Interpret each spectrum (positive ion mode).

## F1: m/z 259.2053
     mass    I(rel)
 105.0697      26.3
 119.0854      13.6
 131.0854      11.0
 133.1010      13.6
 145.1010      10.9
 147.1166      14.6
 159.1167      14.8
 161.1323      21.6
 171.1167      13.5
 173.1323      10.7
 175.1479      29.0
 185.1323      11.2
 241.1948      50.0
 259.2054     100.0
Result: Assigned ions: 241.1948 C18H25+, 175.1479 C13H19+, 105.0697 C8H9+. The ion is C18H27O+. Class: Fatty Acyls. Elutes at 5.8 min.

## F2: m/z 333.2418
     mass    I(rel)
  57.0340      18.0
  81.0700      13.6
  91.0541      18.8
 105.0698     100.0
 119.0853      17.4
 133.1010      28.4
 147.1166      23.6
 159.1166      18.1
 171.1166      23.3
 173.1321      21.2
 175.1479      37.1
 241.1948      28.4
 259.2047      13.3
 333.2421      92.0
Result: Fragment formulas: 175.1479 C13H19+, 133.1010 C10H13+, 105.0698 C8H9+. The ion is C21H33O3+. Elutes at 5.8 min.

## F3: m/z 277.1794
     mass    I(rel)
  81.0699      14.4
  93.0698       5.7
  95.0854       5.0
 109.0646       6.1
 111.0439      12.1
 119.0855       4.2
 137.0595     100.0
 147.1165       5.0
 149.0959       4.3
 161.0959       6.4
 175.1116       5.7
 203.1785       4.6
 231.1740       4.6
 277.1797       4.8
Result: Fragments: 161.0959 C11H13O+, 137.0595 C8H9O2+, 111.0439 C6H7O2+, 109.0646 C7H9O+, 93.0698 C7H9+, 81.0699 C6H9+. The ion is C17H25O3+. Elutes at 5.9 min.

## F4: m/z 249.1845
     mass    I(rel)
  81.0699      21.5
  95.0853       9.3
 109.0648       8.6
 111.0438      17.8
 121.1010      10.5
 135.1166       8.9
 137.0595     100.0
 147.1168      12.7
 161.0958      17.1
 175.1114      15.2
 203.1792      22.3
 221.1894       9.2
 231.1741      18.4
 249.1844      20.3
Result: The ion is C16H25O2+. Elutes at 5.9 min.

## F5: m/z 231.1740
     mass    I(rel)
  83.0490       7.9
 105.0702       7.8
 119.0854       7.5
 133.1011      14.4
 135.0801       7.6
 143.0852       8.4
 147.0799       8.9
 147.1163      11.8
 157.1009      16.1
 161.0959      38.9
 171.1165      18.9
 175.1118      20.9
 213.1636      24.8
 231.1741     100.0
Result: The ion is C16H23O+. Possibly an in-source product of F4. Elutes at 5.9 min.

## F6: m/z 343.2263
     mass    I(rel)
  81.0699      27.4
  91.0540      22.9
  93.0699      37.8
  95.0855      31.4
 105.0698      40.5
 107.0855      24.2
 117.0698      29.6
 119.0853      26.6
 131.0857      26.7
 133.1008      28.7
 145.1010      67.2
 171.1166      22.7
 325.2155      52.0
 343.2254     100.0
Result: Main product ions: 325.2155 C22H29O2+, 145.1010 C11H13+, 117.0698 C9H9+, 105.0698 C8H9+, 95.0855 C7H11+, 93.0699 C7H9+. The ion is C22H31O3+. Elutes at 5.9 min.

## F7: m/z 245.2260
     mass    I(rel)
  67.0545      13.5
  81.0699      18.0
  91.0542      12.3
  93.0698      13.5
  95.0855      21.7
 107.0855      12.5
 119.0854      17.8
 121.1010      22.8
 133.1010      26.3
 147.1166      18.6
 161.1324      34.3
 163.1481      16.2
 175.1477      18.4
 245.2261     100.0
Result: Fragment formulas: 161.1324 C12H17+, 133.1010 C10H13+, 121.1010 C9H13+, 95.0855 C7H11+. The ion is C18H29+. Elutes at 5.9 min.

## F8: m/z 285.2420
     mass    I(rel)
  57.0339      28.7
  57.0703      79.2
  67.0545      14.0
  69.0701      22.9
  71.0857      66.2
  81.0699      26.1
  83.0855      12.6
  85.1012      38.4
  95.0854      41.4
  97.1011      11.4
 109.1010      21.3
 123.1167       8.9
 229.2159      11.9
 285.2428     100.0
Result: The ion is C17H33O3+. Class: Glycerolipids. Elutes at 6.0 min.

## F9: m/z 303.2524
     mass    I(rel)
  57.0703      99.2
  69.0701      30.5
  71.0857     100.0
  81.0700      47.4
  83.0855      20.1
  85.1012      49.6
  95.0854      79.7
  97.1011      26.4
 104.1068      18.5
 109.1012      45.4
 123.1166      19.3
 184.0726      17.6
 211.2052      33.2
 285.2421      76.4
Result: C17H34O4, seen as [M+H]+: MG 14:0. The spectrum gives chain length, not branching or attachment site. Compound class: monoacylglycerol. Elutes at 6.1 min.

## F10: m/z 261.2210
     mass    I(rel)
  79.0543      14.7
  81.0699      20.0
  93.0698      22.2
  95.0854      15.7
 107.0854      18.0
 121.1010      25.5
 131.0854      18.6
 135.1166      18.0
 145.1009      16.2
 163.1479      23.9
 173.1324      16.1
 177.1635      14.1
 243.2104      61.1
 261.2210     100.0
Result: Peaks explained: 243.2104 C18H27+, 121.1010 C9H13+. The ion is C18H29O+. Class: Fatty Acyls. Elutes at 6.1 min.

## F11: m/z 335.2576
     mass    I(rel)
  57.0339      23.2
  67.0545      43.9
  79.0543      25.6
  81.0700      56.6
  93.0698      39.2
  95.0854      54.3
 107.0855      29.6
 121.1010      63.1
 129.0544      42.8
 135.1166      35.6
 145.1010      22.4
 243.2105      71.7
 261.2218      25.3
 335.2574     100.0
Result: Assigned ions: 243.2105 C18H27+, 129.0544 C6H9O3+, 121.1010 C9H13+, 95.0854 C7H11+, 81.0700 C6H9+, 67.0545 C5H7+. The ion is C21H35O3+. Elutes at 6.1 min.

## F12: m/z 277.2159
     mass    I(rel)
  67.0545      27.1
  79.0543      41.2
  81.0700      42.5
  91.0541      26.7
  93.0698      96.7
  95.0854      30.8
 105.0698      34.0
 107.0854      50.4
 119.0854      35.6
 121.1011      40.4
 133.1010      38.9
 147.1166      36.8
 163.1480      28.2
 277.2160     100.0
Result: Fragment formulas: 107.0854 C8H11+, 93.0698 C7H9+. The ion is C18H29O2+. Elutes at 6.1 min.

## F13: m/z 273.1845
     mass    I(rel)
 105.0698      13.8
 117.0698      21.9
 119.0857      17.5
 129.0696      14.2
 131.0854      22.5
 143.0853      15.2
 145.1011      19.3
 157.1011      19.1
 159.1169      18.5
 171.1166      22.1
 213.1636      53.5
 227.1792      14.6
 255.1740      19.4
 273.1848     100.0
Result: Main product ions: 213.1636 C16H21+, 171.1166 C13H15+, 131.0854 C10H11+. The ion is C18H25O2+. Elutes at 6.1 min.

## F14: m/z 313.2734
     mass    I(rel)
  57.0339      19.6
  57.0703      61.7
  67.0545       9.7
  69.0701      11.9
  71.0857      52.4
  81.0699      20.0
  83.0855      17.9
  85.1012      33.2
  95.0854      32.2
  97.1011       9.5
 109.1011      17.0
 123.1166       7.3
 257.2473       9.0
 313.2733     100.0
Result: The ion is C19H37O3+. Class: Glycerolipids. Elutes at 6.1 min.

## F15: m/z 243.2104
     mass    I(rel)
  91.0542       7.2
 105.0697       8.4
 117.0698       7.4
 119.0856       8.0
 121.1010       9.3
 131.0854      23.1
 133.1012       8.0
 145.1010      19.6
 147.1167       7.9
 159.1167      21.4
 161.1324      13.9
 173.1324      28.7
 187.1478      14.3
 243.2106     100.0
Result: The ion is C18H27+. Elutes at 6.2 min.

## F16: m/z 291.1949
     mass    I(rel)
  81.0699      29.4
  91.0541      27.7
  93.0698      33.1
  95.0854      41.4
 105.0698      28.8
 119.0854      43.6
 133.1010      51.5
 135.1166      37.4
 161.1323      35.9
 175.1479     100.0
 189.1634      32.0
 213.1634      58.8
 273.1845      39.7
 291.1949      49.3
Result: The ion is C18H27O3+. Elutes at 6.2 min.

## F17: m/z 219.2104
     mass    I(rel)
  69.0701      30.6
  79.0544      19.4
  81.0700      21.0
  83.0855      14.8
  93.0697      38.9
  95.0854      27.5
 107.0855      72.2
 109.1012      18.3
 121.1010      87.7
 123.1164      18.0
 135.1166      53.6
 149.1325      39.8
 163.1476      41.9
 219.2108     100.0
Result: The ion is C16H27+. Elutes at 6.3 min.

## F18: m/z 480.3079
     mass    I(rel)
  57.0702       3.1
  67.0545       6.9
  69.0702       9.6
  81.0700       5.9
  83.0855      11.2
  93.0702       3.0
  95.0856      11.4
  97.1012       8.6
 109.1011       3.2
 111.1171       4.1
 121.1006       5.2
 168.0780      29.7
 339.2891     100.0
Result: Level 3: LPE 18:1 | C23H46NO7P | [M+H]+. The chain is known only by its carbons and double bonds. Elutes at 6.3 min.

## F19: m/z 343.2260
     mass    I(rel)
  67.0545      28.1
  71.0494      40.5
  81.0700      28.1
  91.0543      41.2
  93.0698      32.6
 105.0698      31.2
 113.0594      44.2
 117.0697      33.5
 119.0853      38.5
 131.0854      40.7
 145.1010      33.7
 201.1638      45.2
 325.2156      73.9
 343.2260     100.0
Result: Assigned ions: 325.2156 C22H29O2+, 201.1638 C15H21+, 113.0594 C6H9O2+. The ion is C22H31O3+. Elutes at 6.3 min.

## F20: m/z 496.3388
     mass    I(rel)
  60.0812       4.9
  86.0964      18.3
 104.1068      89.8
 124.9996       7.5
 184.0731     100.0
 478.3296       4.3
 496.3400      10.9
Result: [M+H]+ of LPC 16:0, C24H50NO7P (rule-based lipid annotation). Elutes at 6.3 min.

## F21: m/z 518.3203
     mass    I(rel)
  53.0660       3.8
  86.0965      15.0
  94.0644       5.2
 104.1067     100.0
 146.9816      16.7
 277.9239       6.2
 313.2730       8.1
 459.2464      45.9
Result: C24H50NO7P, seen as [M+Na]+: LPC 16:0. Branching and the place of the chain on the backbone are not determined. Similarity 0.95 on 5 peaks. Elutes at 6.3 min.

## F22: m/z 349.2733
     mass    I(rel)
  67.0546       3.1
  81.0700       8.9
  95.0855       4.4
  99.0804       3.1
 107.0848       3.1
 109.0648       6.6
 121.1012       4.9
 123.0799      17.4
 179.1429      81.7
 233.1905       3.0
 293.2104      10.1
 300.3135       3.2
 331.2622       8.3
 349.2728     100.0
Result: The ion is C22H37O3+. Elutes at 6.4 min.

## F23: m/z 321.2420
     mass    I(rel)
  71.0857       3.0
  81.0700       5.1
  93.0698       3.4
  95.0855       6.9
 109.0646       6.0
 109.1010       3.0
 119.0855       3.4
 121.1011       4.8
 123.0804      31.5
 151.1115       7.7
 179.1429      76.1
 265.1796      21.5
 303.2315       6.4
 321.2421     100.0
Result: Assigned ions: 179.1429 C12H19O+, 123.0804 C8H11O+. The ion is C20H33O3+. Elutes at 6.4 min.

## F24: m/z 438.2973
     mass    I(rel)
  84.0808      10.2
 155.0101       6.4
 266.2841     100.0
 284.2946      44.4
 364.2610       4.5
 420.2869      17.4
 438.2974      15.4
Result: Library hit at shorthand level: LPE O-16:1 | C21H44NO6P | [M+H]+. (ether lysophosphatidylethanolamine). Elutes at 6.4 min.

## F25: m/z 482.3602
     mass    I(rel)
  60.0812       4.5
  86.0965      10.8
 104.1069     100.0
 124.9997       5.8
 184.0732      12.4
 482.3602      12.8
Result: C24H52NO6P, seen as [M+H]+: LPC O-16:0. Branching and the place of the chain on the backbone are not determined. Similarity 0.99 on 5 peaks. Elutes at 6.5 min.

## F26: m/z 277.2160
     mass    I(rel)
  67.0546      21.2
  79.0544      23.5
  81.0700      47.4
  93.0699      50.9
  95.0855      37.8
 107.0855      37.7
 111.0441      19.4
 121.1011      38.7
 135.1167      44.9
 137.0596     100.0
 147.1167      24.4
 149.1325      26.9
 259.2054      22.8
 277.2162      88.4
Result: The ion is C18H29O2+. Elutes at 6.5 min.

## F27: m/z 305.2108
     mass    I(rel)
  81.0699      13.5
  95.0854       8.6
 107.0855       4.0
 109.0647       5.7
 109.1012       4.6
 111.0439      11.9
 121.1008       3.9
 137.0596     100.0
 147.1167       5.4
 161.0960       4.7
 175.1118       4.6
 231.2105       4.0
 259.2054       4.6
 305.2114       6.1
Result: Peaks explained: 137.0596 C8H9O2+, 81.0699 C6H9+. The ion is C19H29O3+. Elutes at 6.5 min.

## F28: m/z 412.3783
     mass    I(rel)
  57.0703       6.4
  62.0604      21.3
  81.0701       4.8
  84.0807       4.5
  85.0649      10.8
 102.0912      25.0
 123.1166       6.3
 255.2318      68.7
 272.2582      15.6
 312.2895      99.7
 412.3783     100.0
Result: Ion C25H50NO3+, likely [M+H]+ of C25H49NO3; structure open. Class: Fatty Acyls. Elutes at 6.6 min.
Possible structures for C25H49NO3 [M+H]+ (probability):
  CCCCCCCCCCCCCC(=O)OCCN1C(C)(C)CC(O)CC1(C)C (in silico) 18%
  none of these 82%

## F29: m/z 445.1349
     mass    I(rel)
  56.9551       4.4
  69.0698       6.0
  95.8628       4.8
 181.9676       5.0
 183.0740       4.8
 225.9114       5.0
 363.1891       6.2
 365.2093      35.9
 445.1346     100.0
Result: Unknown. Elutes at 6.7 min.

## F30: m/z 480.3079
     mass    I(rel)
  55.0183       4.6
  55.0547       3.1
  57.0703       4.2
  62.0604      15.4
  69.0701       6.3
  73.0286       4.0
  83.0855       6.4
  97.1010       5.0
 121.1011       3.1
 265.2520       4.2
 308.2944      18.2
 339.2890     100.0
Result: Fragments are those of a lysophosphatidylethanolamine. Mass fits LPE 18:1, C23H46NO7P, as [M+H]+. Elutes at 6.7 min.

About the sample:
Source given for the study: environmental samples
Acquired on: Q Exactive
Study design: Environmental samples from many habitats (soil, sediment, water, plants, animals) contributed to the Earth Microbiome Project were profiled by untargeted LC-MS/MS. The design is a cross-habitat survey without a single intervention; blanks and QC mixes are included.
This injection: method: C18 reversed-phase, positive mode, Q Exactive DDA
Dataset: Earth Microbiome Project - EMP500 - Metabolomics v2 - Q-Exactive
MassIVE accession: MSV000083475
